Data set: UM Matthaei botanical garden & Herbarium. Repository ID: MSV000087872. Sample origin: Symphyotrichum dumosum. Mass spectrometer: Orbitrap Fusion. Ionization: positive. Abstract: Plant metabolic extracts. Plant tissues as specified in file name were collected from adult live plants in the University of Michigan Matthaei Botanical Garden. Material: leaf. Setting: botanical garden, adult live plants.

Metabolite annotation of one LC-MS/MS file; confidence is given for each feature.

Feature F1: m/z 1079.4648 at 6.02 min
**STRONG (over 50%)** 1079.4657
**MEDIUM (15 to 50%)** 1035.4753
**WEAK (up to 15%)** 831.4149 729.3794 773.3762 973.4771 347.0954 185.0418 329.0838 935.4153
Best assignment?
Ion C51H76NaO23+, likely [M+Na]+ of C51H76O23; structure open.
Annotated peaks: 185.0418: C6H10NaO5+; 329.0838: C12H18NaO9+; 347.0954: C12H20NaO10+; 973.4771: C49H74NaO18+; 1035.4753: C50H76NaO21+; 1079.4657: C51H76NaO23+ (precursor)

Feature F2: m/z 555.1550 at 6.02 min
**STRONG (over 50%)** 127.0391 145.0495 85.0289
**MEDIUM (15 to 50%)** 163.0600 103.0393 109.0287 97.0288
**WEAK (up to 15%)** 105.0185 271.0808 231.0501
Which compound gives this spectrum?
Tentative composition C21H31O17+.
Annotated peaks: 85.0289: C4H5O2+; 97.0288: C5H5O2+; 103.0393: C4H7O3+; 105.0185: C3H5O4+; 109.0287: C6H5O2+; 127.0391: C6H7O3+; 145.0495: C6H9O4+; 163.0600: C6H11O5+; 231.0501: C9H11O7+; 271.0808: C12H15O7+

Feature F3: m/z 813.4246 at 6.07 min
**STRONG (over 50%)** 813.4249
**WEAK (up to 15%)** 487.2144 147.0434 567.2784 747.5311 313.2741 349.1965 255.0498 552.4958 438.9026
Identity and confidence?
No confident match or formula.
